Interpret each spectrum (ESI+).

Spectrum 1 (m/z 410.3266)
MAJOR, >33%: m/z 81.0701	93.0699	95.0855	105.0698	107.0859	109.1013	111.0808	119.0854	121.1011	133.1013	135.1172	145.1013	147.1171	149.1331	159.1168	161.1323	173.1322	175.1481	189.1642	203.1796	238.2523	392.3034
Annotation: Composition C24H44NO4+; not identified further. Estimated probability 0.92. It comes off at 5.8 min.
Assigned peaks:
m/z 81.0701 C6H9+
m/z 93.0699 C7H9+
m/z 95.0855 C7H11+
m/z 105.0698 C8H9+
m/z 107.0859 C8H11+
m/z 109.1013 C8H13+
m/z 111.0808 C7H11O+
m/z 119.0854 C9H11+
m/z 121.1011 C9H13+
m/z 133.1013 C10H13+
m/z 135.1172 C10H15+
m/z 145.1013 C11H13+
m/z 147.1171 C11H15+
m/z 149.1331 C11H17+
m/z 159.1168 C12H15+
m/z 161.1323 C12H17+
m/z 173.1322 C13H17+
m/z 175.1481 C13H19+
m/z 189.1642 C14H21+
m/z 203.1796 C15H23+
m/z 238.2523 C16H32N+

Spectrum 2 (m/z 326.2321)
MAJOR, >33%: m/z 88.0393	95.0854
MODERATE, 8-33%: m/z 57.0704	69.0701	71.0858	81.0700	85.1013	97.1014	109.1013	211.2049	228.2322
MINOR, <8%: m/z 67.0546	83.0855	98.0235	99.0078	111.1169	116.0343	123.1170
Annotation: Composition C18H32NO4+; not identified further. Class: Carboxylic acids and derivatives. Estimated probability 1.00. It comes off at 6.0 min.
Assigned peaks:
m/z 57.0704 C4H9+
m/z 67.0546 C5H7+
m/z 69.0701 C5H9+
m/z 71.0858 C5H11+
m/z 81.0700 C6H9+
m/z 83.0855 C6H11+
m/z 85.1013 C6H13+
m/z 88.0393 C3H6NO2+
m/z 95.0854 C7H11+
m/z 97.1014 C7H13+
m/z 109.1013 C8H13+
m/z 111.1169 C8H15+
m/z 116.0343 C4H6NO3+
m/z 123.1170 C9H15+
m/z 211.2049 C14H27O+
m/z 228.2322 C14H30NO+

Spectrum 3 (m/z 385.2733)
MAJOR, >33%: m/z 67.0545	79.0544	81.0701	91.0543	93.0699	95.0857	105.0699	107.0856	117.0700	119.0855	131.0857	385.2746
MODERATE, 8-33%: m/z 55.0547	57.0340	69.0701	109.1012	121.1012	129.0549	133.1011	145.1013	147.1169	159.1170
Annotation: Composition C25H37O3+; not identified further. Estimated probability 0.99. It comes off at 6.1 min.
Assigned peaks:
m/z 55.0547 C4H7+
m/z 57.0340 C3H5O+
m/z 67.0545 C5H7+
m/z 69.0701 C5H9+
m/z 79.0544 C6H7+
m/z 81.0701 C6H9+
m/z 91.0543 C7H7+
m/z 93.0699 C7H9+
m/z 95.0857 C7H11+
m/z 105.0699 C8H9+
m/z 107.0856 C8H11+
m/z 109.1012 C8H13+
m/z 117.0700 C9H9+
m/z 119.0855 C9H11+
m/z 121.1012 C9H13+
m/z 129.0549 C6H9O3+
m/z 131.0857 C10H11+
m/z 133.1011 C10H13+
m/z 145.1013 C11H13+
m/z 147.1169 C11H15+
m/z 159.1170 C12H15+
m/z 385.2746 precursor

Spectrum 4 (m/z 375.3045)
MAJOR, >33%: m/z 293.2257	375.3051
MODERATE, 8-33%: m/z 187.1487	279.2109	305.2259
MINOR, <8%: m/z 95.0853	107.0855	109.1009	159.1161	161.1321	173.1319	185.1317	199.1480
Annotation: Composition C28H39+; not identified further. Estimated probability 0.97. It comes off at 6.1 min.
Assigned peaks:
m/z 95.0853 C7H11+
m/z 107.0855 C8H11+
m/z 109.1009 C8H13+
m/z 159.1161 C12H15+
m/z 161.1321 C12H17+
m/z 173.1319 C13H17+
m/z 185.1317 C14H17+
m/z 187.1487 C14H19+
m/z 199.1480 C15H19+
m/z 279.2109 C21H27+
m/z 293.2257 C22H29+
m/z 305.2259 C23H29+
m/z 375.3051 precursor

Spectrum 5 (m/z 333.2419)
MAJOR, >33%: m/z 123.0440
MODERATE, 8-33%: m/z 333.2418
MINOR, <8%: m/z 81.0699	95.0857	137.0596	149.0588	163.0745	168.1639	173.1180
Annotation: Composition C21H33O3+; not identified further. Estimated probability 0.99. It comes off at 6.3 min.
Assigned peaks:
m/z 95.0857 C7H11+
m/z 123.0440 C7H7O2+
m/z 333.2418 precursor

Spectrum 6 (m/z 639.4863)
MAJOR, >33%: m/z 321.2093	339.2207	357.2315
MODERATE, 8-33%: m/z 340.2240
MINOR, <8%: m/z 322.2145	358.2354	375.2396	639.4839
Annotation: No annotation. It comes off at 7.0 min.

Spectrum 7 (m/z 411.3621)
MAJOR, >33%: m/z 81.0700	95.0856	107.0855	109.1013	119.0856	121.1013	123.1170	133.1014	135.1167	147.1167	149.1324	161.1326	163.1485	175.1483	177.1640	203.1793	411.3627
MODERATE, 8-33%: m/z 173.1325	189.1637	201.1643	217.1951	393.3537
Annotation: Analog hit: Beta-Boswellic acid | CC1CCC2(C)CCC3(C)C(=CCC4C5(C)CCC(O)C(C)(C(=O)O)C5CCC43C)C2C1C | [M+H-H2O]+ | delta -27.9949 | -CO. Ion formula C29H47O+. The formula is firmer than the structure. It comes off at 7.9 min.
Assigned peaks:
m/z 81.0700 C6H9+
m/z 95.0856 C7H11+
m/z 107.0855 C8H11+
m/z 109.1013 C8H13+
m/z 119.0856 C9H11+
m/z 121.1013 C9H13+
m/z 123.1170 C9H15+
m/z 133.1014 C10H13+
m/z 135.1167 C10H15+
m/z 147.1167 C11H15+
m/z 149.1324 C11H17+
m/z 161.1326 C12H17+
m/z 163.1485 C12H19+
m/z 173.1325 C13H17+
m/z 175.1483 C13H19+
m/z 177.1640 C13H21+
m/z 189.1637 C14H21+
m/z 201.1643 C15H21+
m/z 203.1793 C15H23+
m/z 217.1951 C16H25+
m/z 411.3627 precursor

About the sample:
Sample origin: Mus musculus
Acquired on: Q Exactive
Study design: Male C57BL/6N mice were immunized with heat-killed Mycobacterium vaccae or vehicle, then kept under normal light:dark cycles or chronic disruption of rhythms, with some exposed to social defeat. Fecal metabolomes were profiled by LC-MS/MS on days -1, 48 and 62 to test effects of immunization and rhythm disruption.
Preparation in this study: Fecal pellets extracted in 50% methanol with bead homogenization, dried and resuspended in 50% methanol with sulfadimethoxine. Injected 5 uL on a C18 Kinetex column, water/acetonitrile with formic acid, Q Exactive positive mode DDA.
This injection: latitude and longitude as deposited: 40.10 N, 107.25 W; strain: C57BL/6N; treatment: heat-killed Mycobacterium vaccae immunization (vs vehicle); method: C18 reverse phase, positive mode, Q Exactive; time: day -1; social defeat: SD; material: feces; setting: chronic disruption of rhythms
Dataset: ONR Primary - Stool
Repository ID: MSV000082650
